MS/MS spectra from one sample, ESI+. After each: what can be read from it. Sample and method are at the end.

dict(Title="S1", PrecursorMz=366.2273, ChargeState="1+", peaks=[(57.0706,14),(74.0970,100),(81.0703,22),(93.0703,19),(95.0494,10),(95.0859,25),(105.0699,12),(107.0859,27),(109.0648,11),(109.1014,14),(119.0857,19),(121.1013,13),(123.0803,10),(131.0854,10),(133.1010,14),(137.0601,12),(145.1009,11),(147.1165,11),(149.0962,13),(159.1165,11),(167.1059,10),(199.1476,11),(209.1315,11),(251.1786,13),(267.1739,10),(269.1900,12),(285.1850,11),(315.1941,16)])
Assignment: Ion formula C20H32NO5+; adduct and structure open. Confidence 1.00. Elutes at 4.9 min.
Fragment ions: 285.1850: C19H25O2+ (CH7NO3 lost) | 269.1900: C19H25O+ (CH7NO4 lost) | 267.1739: C19H23O+ (CH9NO4 lost) | 199.1476: C15H19+ | 167.1059: C10H15O2+ | 149.0962: C10H13O+ | 137.0601: C8H9O2+ | 123.0803: C8H11O+ | 119.0857: C9H11+ | 109.1014: C8H13+ | 109.0648: C7H9O+ | 107.0859: C8H11+ | 105.0699: C8H9+ | 95.0859: C7H11+ | 95.0494: C6H7O+ | 93.0703: C7H9+ | 81.0703: C6H9+ | 57.0706: C4H9+

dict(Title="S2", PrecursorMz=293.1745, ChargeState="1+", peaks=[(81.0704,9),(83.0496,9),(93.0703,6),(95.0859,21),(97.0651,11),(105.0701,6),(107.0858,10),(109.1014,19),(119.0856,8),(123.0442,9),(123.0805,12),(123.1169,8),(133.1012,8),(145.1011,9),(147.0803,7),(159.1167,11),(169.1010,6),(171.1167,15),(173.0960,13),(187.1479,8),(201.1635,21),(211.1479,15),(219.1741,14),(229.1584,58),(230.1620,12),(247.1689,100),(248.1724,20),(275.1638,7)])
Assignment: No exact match. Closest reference: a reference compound, CC(C(=O)O)=C1CCC2(C)CCC(O)C(C)C2C1=O ([M+H]+ 267.1591), shifted by +26.0157 (+C2H2). That gives C17H24O4 ([M+H]+). The scaffold is a hypothesis. Elutes at 4.9 min.
Fragment ions: 275.1638: C17H23O3+ (H2O lost) | 247.1689: C16H23O2+ (CH2O2 lost) | 229.1584: C16H21O+ (CH2O2 + H2O lost) | 219.1741: C15H23O+ (C2H2O3 lost) | 211.1479: C16H19+ (CH6O4 lost) | 201.1635: C15H21+ (C2H4O4 lost) | 187.1479: C14H19+ | 173.0960: C12H13O+ | 171.1167: C13H15+ | 147.0803: C10H11O+ | 123.0805: C8H11O+ | 119.0856: C9H11+ | 109.1014: C8H13+ | 107.0858: C8H11+ | 105.0701: C8H9+ | 97.0651: C6H9O+ | 95.0859: C7H11+ | 93.0703: C7H9+ | 83.0496: C5H7O+ | 81.0704: C6H9+

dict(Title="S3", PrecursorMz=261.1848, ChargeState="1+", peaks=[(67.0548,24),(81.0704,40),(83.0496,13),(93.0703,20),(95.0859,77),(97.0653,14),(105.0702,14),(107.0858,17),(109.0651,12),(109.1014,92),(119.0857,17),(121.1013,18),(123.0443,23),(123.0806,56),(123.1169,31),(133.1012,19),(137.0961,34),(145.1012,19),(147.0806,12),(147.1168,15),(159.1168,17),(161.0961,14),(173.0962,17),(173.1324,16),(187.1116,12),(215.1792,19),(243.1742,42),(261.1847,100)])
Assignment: Ion formula C17H25O2+; adduct and structure open. Confidence 1.00. Elutes at 4.9 min.
Fragment ions: 261.1847: precursor | 243.1742: C17H23O+ (H2O lost) | 215.1792: C16H23+ (CH2O2 lost) | 187.1116: C13H15O+ (C4H10O lost) | 173.1324: C13H17+ (C4H8O2 lost) | 173.0962: C12H13O+ (C5H12O lost) | 161.0961: C11H13O+ | 147.0806: C10H11O+ | 137.0961: C9H13O+ | 123.0806: C8H11O+ | 123.0443: C7H7O2+ | 119.0857: C9H11+ | 109.1014: C8H13+ | 109.0651: C7H9O+ | 107.0858: C8H11+ | 105.0702: C8H9+ | 97.0653: C6H9O+ | 95.0859: C7H11+ | 93.0703: C7H9+ | 83.0496: C5H7O+ | 81.0704: C6H9+ | 67.0548: C5H7+

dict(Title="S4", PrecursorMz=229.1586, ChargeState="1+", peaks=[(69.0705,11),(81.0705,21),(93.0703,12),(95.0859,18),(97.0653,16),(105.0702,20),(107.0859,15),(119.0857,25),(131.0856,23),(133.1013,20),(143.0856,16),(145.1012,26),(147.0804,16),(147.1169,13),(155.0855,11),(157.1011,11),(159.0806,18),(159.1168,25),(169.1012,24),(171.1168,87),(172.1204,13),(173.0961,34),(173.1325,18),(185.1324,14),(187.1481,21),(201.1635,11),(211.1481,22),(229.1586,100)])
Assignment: Ion formula C16H21O+; adduct and structure open. Possibly formed in the source. Confidence 1.00. Co-elutes with S2, which gives this ion as a fragment: possibly formed in the source. Elutes at 4.9 min.
Fragment ions: 229.1586: precursor | 211.1481: C16H19+ (H2O lost) | 201.1635: C15H21+ (CO lost) | 187.1481: C14H19+ (C2H2O lost) | 185.1324: C14H17+ (C2H4O lost) | 173.1325: C13H17+ (C3H4O lost) | 173.0961: C12H13O+ (C4H8 lost) | 171.1168: C13H15+ (C3H6O lost) | 169.1012: C13H13+ (C3H8O lost) | 159.0806: C11H11O+ (C5H10 lost) | 157.1011: C12H13+ (C4H8O lost) | 155.0855: C12H11+ (C4H10O lost) | 147.0804: C10H11O+ (C6H10 lost) | 143.0856: C11H11+ (C5H10O lost) | 119.0857: C9H11+ | 107.0859: C8H11+ | 105.0702: C8H9+ | 97.0653: C6H9O+ | 95.0859: C7H11+ | 93.0703: C7H9+ | 81.0705: C6H9+ | 69.0705: C5H9+

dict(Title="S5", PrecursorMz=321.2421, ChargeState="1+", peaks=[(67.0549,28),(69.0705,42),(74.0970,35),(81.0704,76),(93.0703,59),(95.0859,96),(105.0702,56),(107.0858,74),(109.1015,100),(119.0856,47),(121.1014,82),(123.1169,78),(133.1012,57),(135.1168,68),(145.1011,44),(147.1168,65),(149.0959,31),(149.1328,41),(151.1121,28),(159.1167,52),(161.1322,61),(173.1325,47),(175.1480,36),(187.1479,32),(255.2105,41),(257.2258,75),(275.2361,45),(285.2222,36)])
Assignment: Ion formula C20H33O3+; adduct and structure open. Confidence 1.00. Elutes at 4.9 min.
Fragment ions: 285.2222: C20H29O+ (2 H2O lost) | 257.2258: C19H29+ (CH2O2 + H2O lost) | 255.2105: C19H27+ (CH6O3 lost) | 187.1479: C14H19+ | 175.1480: C13H19+ | 173.1325: C13H17+ | 161.1322: C12H17+ | 151.1121: C10H15O+ | 149.1328: C11H17+ | 149.0959: C10H13O+ | 119.0856: C9H11+ | 109.1015: C8H13+ | 107.0858: C8H11+ | 105.0702: C8H9+ | 95.0859: C7H11+ | 93.0703: C7H9+ | 81.0704: C6H9+ | 69.0705: C5H9+ | 67.0549: C5H7+

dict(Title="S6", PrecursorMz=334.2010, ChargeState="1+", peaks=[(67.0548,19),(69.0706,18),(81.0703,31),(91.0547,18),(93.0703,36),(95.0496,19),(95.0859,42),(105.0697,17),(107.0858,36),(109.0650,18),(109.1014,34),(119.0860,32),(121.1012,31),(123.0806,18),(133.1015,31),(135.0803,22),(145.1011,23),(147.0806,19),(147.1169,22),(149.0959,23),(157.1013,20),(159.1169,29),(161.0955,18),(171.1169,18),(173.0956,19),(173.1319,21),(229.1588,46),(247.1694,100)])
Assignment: Ion formula C19H28NO4+; adduct and structure open. Confidence 0.96. Elutes at 4.9 min.
Fragment ions: 247.1694: C16H23O2+ (C3H5NO2 lost) | 229.1588: C16H21O+ | 173.1319: C13H17+ | 173.0956: C12H13O+ | 171.1169: C13H15+ | 161.0955: C11H13O+ | 157.1013: C12H13+ | 149.0959: C10H13O+ | 147.0806: C10H11O+ | 135.0803: C9H11O+ | 123.0806: C8H11O+ | 119.0860: C9H11+ | 109.1014: C8H13+ | 109.0650: C7H9O+ | 107.0858: C8H11+ | 105.0697: C8H9+ | 95.0859: C7H11+ | 95.0496: C6H7O+ | 93.0703: C7H9+ | 91.0547: C7H7+ | 81.0703: C6H9+ | 69.0706: C5H9+ | 67.0548: C5H7+

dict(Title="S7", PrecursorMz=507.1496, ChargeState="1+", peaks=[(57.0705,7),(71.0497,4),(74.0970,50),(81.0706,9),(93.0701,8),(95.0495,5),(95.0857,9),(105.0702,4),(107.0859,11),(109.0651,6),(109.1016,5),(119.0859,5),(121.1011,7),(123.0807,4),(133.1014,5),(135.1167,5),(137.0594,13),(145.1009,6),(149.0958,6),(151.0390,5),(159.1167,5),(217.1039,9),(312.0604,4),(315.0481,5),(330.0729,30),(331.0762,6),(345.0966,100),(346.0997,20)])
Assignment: Ion C24H27O12+, likely [M+H]+ of C24H26O12; structure open. Class: Flavonoids. Confidence 0.92. Elutes at 4.9 min.
Fragment ions: 345.0966: C18H17O7+ | 330.0729: C17H14O7+• | 151.0390: C8H7O3+ | 149.0958: C10H13O+ | 137.0594: C8H9O2+ | 123.0807: C8H11O+ | 119.0859: C9H11+ | 109.1016: C8H13+ | 109.0651: C7H9O+ | 107.0859: C8H11+ | 105.0702: C8H9+ | 95.0857: C7H11+ | 95.0495: C6H7O+ | 93.0701: C7H9+ | 81.0706: C6H9+ | 71.0497: C4H7O+ | 57.0705: C4H9+

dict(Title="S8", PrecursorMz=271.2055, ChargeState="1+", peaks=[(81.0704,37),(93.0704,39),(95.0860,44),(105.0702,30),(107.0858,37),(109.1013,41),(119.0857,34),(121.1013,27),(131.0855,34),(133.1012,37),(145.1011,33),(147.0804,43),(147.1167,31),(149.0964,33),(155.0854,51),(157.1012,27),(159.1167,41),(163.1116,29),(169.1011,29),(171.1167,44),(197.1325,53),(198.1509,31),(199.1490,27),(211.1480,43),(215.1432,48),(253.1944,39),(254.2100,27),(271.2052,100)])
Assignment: Ion formula C19H27O+; adduct and structure open. Confidence 1.00. Elutes at 5.0 min.
Fragment ions: 271.2052: precursor | 253.1944: C19H25+ (H2O lost) | 215.1432: C15H19O+ (C4H8 lost) | 211.1480: C16H19+ (C3H8O lost) | 199.1490: C15H19+ (C4H8O lost) | 197.1325: C15H17+ (C4H10O lost) | 171.1167: C13H15+ | 169.1011: C13H13+ | 163.1116: C11H15O+ | 157.1012: C12H13+ | 155.0854: C12H11+ | 149.0964: C10H13O+ | 147.0804: C10H11O+ | 119.0857: C9H11+ | 109.1013: C8H13+ | 107.0858: C8H11+ | 105.0702: C8H9+ | 95.0860: C7H11+ | 93.0704: C7H9+ | 81.0704: C6H9+

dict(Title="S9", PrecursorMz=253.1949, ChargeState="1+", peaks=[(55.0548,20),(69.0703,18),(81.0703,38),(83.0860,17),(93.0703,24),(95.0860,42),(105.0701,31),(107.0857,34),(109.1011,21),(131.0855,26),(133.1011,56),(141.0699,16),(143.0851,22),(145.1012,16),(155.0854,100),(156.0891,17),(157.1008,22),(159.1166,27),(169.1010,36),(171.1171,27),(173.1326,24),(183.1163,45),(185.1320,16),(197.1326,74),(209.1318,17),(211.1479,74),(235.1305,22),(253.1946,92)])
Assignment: Ion formula C19H25+; adduct and structure open. Confidence 1.00. Elutes at 5.0 min.
Fragment ions: 253.1946: precursor | 211.1479: C16H19+ (C3H6 lost) | 209.1318: C16H17+ (C3H8 lost) | 197.1326: C15H17+ (C4H8 lost) | 185.1320: C14H17+ (C5H8 lost) | 183.1163: C14H15+ (C5H10 lost) | 173.1326: C13H17+ (C6H8 lost) | 171.1171: C13H15+ (C6H10 lost) | 169.1010: C13H13+ (C6H12 lost) | 157.1008: C12H13+ (C7H12 lost) | 155.0854: C12H11+ (C7H14 lost) | 143.0851: C11H11+ | 141.0699: C11H9+ | 109.1011: C8H13+ | 107.0857: C8H11+ | 105.0701: C8H9+ | 95.0860: C7H11+ | 93.0703: C7H9+ | 83.0860: C6H11+ | 81.0703: C6H9+ | 69.0703: C5H9+ | 55.0548: C4H7+

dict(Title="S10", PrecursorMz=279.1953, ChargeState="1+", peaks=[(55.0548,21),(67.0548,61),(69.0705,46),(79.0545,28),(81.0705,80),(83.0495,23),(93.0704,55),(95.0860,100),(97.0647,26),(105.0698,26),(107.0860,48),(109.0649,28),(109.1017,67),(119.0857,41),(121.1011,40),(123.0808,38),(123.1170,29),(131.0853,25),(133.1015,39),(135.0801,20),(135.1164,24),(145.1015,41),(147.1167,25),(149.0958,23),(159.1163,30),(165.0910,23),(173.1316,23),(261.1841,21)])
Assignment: Ion formula C17H27O3+; adduct and structure open. Confidence 0.99. Elutes at 5.0 min.
Fragment ions: 165.0910: C10H13O2+ | 149.0958: C10H13O+ | 135.0801: C9H11O+ | 123.0808: C8H11O+ | 119.0857: C9H11+ | 109.1017: C8H13+ | 109.0649: C7H9O+ | 107.0860: C8H11+ | 105.0698: C8H9+ | 97.0647: C6H9O+ | 95.0860: C7H11+ | 93.0704: C7H9+ | 83.0495: C5H7O+ | 81.0705: C6H9+ | 79.0545: C6H7+ | 69.0705: C5H9+ | 67.0548: C5H7+ | 55.0548: C4H7+

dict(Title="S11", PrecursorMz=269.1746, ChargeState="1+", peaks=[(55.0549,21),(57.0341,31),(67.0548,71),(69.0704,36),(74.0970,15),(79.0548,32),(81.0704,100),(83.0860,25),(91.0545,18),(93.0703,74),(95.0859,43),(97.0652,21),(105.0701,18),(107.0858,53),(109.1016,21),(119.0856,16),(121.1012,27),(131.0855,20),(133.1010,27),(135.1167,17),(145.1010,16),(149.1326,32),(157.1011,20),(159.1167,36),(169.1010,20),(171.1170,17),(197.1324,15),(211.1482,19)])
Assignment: Ion formula C15H25O4+; adduct and structure open. Confidence 1.00. Elutes at 5.0 min.
Fragment ions: 197.1324: C15H17+ (H8O4 lost) | 171.1170: C13H15+ (C2H10O4 lost) | 169.1010: C13H13+ | 157.1011: C12H13+ | 149.1326: C11H17+ | 119.0856: C9H11+ | 109.1016: C8H13+ | 107.0858: C8H11+ | 105.0701: C8H9+ | 97.0652: C6H9O+ | 95.0859: C7H11+ | 93.0703: C7H9+ | 91.0545: C7H7+ | 83.0860: C6H11+ | 81.0704: C6H9+ | 79.0548: C6H7+ | 69.0704: C5H9+ | 67.0548: C5H7+ | 57.0341: C3H5O+ | 55.0549: C4H7+

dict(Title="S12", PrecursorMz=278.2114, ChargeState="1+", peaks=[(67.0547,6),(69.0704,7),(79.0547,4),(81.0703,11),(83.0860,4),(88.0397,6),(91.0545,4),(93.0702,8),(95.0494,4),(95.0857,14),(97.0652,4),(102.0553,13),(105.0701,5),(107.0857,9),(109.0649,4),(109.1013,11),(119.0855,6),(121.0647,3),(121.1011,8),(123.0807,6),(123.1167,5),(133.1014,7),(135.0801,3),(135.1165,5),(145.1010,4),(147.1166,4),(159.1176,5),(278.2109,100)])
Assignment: Ion formula C17H28NO2+; adduct and structure open. Confidence 0.99. Elutes at 5.0 min.
Fragment ions: 278.2109: precursor | 135.0801: C9H11O+ | 123.0807: C8H11O+ | 121.0647: C8H9O+ | 119.0855: C9H11+ | 109.1013: C8H13+ | 109.0649: C7H9O+ | 107.0857: C8H11+ | 105.0701: C8H9+ | 97.0652: C6H9O+ | 95.0857: C7H11+ | 95.0494: C6H7O+ | 93.0702: C7H9+ | 91.0545: C7H7+ | 83.0860: C6H11+ | 81.0703: C6H9+ | 79.0547: C6H7+ | 69.0704: C5H9+ | 67.0547: C5H7+

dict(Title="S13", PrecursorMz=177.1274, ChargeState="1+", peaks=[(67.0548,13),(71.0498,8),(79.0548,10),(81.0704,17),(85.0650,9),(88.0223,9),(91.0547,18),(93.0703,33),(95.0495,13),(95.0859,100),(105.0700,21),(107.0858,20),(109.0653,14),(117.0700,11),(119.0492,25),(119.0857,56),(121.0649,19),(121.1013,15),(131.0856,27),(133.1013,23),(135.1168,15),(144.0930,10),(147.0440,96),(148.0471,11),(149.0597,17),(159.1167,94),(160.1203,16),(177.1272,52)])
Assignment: Ion formula C12H17O+; adduct and structure open. Confidence 1.00. Elutes at 5.0 min.
Fragment ions: 177.1272: precursor | 144.0930: C11H12+• | 121.0649: C8H9O+ (C4H8 lost) | 119.0857: C9H11+ (C3H6O lost) | 119.0492: C8H7O+ (C4H10 lost) | 117.0700: C9H9+ (C3H8O lost) | 109.0653: C7H9O+ (C5H8 lost) | 107.0858: C8H11+ (C4H6O lost) | 105.0700: C8H9+ (C4H8O lost) | 95.0859: C7H11+ (C5H6O lost) | 95.0495: C6H7O+ (C6H10 lost) | 93.0703: C7H9+ (C5H8O lost) | 91.0547: C7H7+ (C5H10O lost) | 85.0650: C5H9O+ (C7H8 lost) | 81.0704: C6H9+ (C6H8O lost) | 79.0548: C6H7+ (C6H10O lost) | 71.0498: C4H7O+ | 67.0548: C5H7+

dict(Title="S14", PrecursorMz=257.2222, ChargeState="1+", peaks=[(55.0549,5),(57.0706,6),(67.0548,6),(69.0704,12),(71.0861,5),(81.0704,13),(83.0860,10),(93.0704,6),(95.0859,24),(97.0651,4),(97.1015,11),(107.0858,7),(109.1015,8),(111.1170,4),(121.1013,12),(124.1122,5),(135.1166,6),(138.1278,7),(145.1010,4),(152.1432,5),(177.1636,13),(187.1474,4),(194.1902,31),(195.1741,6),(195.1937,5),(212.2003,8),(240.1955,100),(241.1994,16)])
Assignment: Ion C14H29N2O2+, likely [M+H]+ of C14H28N2O2; structure open. Class: Fatty Acyls. Confidence 0.77. Elutes at 5.1 min.
Chance of each structure: tetradecanediamide, NC(=O)CCCCCCCCCCCCC(N)=O as [M+H]+ 0.44 | 13-cyanotridecanoic acid, N#CCCCCCCCCCCCCC(=O)O as [M+NH4]+ 0.07 | other 0.49
Fragment ions: 240.1955: C14H26NO2+ (NH3 lost) | 212.2003: C13H26NO+ (CH3NO lost) | 195.1741: C13H23O+ (CH6N2O lost) | 194.1902: C13H24N+ (CH5NO2 lost) | 177.1636: C13H21+ (CH8N2O2 lost) | 152.1432: C10H18N+ | 138.1278: C9H16N+ | 124.1122: C8H14N+ | 111.1170: C8H15+ | 109.1015: C8H13+ | 107.0858: C8H11+ | 97.1015: C7H13+ | 95.0859: C7H11+ | 93.0704: C7H9+ | 83.0860: C6H11+ | 81.0704: C6H9+ | 71.0861: C5H11+ | 69.0704: C5H9+ | 67.0548: C5H7+ | 57.0706: C4H9+ | 55.0549: C4H7+

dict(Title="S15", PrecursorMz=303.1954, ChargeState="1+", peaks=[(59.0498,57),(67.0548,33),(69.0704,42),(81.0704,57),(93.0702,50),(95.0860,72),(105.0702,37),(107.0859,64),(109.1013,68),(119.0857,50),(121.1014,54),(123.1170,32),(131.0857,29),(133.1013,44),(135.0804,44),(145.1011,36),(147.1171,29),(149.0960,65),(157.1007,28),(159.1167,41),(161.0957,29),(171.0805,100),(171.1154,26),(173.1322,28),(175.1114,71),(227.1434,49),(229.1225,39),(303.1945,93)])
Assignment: Ion formula C19H27O3+; adduct and structure open. Confidence 1.00. Elutes at 5.1 min.
Chance of each structure for C19H26O3 [M+H]+: Allethrin, C=CCC1=C(C)C(OC(=O)C2C(C=C(C)C)C2(C)C)CC1=O 0.16 | 18-Nor-4,15-dihydroxyabieta-8,11,13-trien-7-one, CC(C)(O)c1ccc2c(c1)C(=O)CC1C(C)(O)CCCC21C 0.08 | COc1cc2c(cc1C)CCC1C(C)(C(=O)O)CCCC21C 0.07 | CC1(C(=O)O)CCCC2(C)C3=CCC4CC3(CCC12)CC4=O 0.06 | other 0.63
Fragment ions: 303.1945: precursor | 229.1225: C15H17O2+ (C4H10O lost) | 227.1434: C16H19O+ (C3H8O2 lost) | 175.1114: C12H15O+ | 173.1322: C13H17+ | 171.0805: C12H11O+ | 161.0957: C11H13O+ | 157.1007: C12H13+ | 149.0960: C10H13O+ | 135.0804: C9H11O+ | 119.0857: C9H11+ | 109.1013: C8H13+ | 107.0859: C8H11+ | 105.0702: C8H9+ | 95.0860: C7H11+ | 93.0702: C7H9+ | 81.0704: C6H9+ | 69.0704: C5H9+ | 67.0548: C5H7+ | 59.0498: C3H7O+

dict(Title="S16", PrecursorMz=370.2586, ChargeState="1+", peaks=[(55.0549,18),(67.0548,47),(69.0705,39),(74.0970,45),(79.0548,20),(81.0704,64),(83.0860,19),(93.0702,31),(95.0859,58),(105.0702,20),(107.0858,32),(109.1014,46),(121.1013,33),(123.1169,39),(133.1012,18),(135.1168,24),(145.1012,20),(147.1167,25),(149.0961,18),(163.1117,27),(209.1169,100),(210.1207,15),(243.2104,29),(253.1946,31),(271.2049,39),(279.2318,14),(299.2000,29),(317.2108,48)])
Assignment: Ion formula C20H36NO5+; adduct and structure open. Confidence 0.99. Elutes at 5.1 min.
Fragment ions: 317.2108: C20H29O3+ (2 H2O + NH3 lost) | 299.2000: C20H27O2+ (H9NO3 lost) | 279.2318: C18H31O2+ (C2H5NO3 lost) | 253.1946: C19H25+ | 243.2104: C18H27+ | 209.1169: C12H17O3+ | 163.1117: C11H15O+ | 149.0961: C10H13O+ | 109.1014: C8H13+ | 107.0858: C8H11+ | 105.0702: C8H9+ | 95.0859: C7H11+ | 93.0702: C7H9+ | 83.0860: C6H11+ | 81.0704: C6H9+ | 79.0548: C6H7+ | 69.0705: C5H9+ | 67.0548: C5H7+ | 55.0549: C4H7+

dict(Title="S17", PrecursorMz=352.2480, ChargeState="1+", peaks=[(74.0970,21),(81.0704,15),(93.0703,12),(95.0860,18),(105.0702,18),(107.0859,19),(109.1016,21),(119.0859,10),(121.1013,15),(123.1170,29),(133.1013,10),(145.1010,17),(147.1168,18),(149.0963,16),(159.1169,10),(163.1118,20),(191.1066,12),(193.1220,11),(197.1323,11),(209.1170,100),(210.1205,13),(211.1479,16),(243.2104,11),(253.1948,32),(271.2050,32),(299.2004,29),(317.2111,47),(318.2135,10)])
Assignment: Ion formula C20H34NO4+; adduct and structure open. Confidence 1.00. Elutes at 5.1 min.
Fragment ions: 317.2111: C20H29O3+ (H2O + NH3 lost) | 299.2004: C20H27O2+ (2 H2O + NH3 lost) | 271.2050: C19H27O+ (CH7NO3 lost) | 253.1948: C19H25+ (CH9NO4 lost) | 243.2104: C18H27+ | 209.1170: C12H17O3+ | 193.1220: C12H17O2+ | 191.1066: C12H15O2+ | 163.1118: C11H15O+ | 149.0963: C10H13O+ | 119.0859: C9H11+ | 109.1016: C8H13+ | 107.0859: C8H11+ | 105.0702: C8H9+ | 95.0860: C7H11+ | 93.0703: C7H9+ | 81.0704: C6H9+

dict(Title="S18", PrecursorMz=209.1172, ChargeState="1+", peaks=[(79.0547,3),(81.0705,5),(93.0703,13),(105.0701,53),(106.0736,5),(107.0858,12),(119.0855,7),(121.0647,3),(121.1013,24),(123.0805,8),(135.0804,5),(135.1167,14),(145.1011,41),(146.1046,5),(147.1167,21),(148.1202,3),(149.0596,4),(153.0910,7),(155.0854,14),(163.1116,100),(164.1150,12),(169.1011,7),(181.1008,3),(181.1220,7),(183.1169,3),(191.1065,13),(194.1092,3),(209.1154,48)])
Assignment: Ion formula C12H17O3+; adduct and structure open. Confidence 1.00. May be an in-source fragment of S16. Elutes at 5.1 min.
Fragment ions: 209.1154: precursor | 191.1065: C12H15O2+ (H2O lost) | 181.1220: C11H17O2+ (CO lost) | 163.1116: C11H15O+ (CH2O2 lost) | 155.0854: C12H11+ (3 H2O lost) | 153.0910: C9H13O2+ (C3H4O lost) | 135.0804: C9H11O+ (C3H6O2 lost) | 123.0805: C8H11O+ (C4H6O2 lost) | 119.0855: C9H11+ (C3H6O3 lost) | 107.0858: C8H11+ | 105.0701: C8H9+ | 93.0703: C7H9+ | 81.0705: C6H9+

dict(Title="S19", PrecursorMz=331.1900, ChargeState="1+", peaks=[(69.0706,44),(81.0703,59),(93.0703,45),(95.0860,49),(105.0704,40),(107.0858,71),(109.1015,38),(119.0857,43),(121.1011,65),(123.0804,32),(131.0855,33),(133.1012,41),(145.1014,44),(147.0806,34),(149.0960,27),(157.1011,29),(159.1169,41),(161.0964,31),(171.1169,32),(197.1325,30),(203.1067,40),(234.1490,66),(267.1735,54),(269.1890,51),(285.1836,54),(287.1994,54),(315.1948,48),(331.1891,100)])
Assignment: Ion formula C20H27O4+; adduct and structure open. Confidence 0.99. Elutes at 5.2 min.
Fragment ions: 331.1891: precursor | 203.1067: C13H15O2+ | 197.1325: C15H17+ | 171.1169: C13H15+ | 161.0964: C11H13O+ | 157.1011: C12H13+ | 149.0960: C10H13O+ | 147.0806: C10H11O+ | 123.0804: C8H11O+ | 119.0857: C9H11+ | 109.1015: C8H13+ | 107.0858: C8H11+ | 105.0704: C8H9+ | 95.0860: C7H11+ | 93.0703: C7H9+ | 81.0703: C6H9+ | 69.0706: C5H9+

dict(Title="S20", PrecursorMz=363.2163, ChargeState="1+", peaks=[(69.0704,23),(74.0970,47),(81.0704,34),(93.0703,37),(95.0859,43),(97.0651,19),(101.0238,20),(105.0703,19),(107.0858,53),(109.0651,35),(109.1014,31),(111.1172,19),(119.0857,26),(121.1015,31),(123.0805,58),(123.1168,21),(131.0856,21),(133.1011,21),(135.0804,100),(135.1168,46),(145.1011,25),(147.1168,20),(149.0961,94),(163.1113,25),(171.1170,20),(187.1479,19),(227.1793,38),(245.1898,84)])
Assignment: Ion C21H31O5+, likely [M+H]+ of C21H30O5; structure open. Confidence 0.98. Elutes at 5.2 min.
Chance of each structure for C21H30O5 [M+H]+: CC1(COC(=O)CCC(=O)O)CCCC2(C)C3CCC(=O)C=C3CCC12 0.18 | C=CC1CCC23CCC(=O)C2C(C(C)CC3)C(OC(=O)COC(C)=O)C1 0.06 | other 0.76
Fragment ions: 245.1898: C17H25O+ | 227.1793: C17H23+ | 187.1479: C14H19+ | 171.1170: C13H15+ | 163.1113: C11H15O+ | 149.0961: C10H13O+ | 135.0804: C9H11O+ | 123.0805: C8H11O+ | 119.0857: C9H11+ | 111.1172: C8H15+ | 109.1014: C8H13+ | 109.0651: C7H9O+ | 107.0858: C8H11+ | 105.0703: C8H9+ | 101.0238: C4H5O3+ | 97.0651: C6H9O+ | 95.0859: C7H11+ | 93.0703: C7H9+ | 81.0704: C6H9+ | 69.0704: C5H9+

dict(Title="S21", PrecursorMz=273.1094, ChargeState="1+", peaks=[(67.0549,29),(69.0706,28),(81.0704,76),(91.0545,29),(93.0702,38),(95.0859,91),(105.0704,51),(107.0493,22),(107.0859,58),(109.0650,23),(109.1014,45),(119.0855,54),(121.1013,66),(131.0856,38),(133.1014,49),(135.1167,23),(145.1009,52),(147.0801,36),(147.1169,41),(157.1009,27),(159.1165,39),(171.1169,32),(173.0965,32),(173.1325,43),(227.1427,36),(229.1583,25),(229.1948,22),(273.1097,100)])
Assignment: Ion formula C14H18NaO4+; adduct and structure open. This ion alone may not settle the call. Confidence 0.97. Elutes at 5.2 min.
Fragment ions: 273.1097: precursor | 173.0965: C12H13O+ | 171.1169: C13H15+ | 157.1009: C12H13+ | 147.0801: C10H11O+ | 119.0855: C9H11+ | 109.1014: C8H13+ | 109.0650: C7H9O+ | 107.0859: C8H11+ | 107.0493: C7H7O+ | 105.0704: C8H9+ | 95.0859: C7H11+ | 93.0702: C7H9+ | 91.0545: C7H7+ | 81.0704: C6H9+ | 69.0706: C5H9+ | 67.0549: C5H7+

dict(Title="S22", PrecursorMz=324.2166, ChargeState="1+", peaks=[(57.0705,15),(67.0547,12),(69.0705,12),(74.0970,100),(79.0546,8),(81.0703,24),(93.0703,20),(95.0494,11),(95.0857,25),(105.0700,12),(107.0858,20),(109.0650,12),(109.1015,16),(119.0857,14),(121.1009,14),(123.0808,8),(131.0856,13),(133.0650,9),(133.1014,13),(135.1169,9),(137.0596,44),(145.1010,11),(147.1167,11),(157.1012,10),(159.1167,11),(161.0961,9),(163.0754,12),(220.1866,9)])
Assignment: Ion formula C18H30NO4+; adduct and structure open. Confidence 1.00. Elutes at 5.2 min.
Fragment ions: 163.0754: C10H11O2+ | 161.0961: C11H13O+ | 157.1012: C12H13+ | 137.0596: C8H9O2+ | 133.0650: C9H9O+ | 123.0808: C8H11O+ | 119.0857: C9H11+ | 109.1015: C8H13+ | 109.0650: C7H9O+ | 107.0858: C8H11+ | 105.0700: C8H9+ | 95.0857: C7H11+ | 95.0494: C6H7O+ | 93.0703: C7H9+ | 81.0703: C6H9+ | 79.0546: C6H7+ | 69.0705: C5H9+ | 67.0547: C5H7+ | 57.0705: C4H9+

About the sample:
Source given for the study: environmental samples
MS platform: Q Exactive HF
Preparation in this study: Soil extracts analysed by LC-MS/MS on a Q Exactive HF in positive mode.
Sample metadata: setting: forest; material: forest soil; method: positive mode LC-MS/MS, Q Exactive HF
Data set: Tuebingen Forest Soil Meta-Metabolome
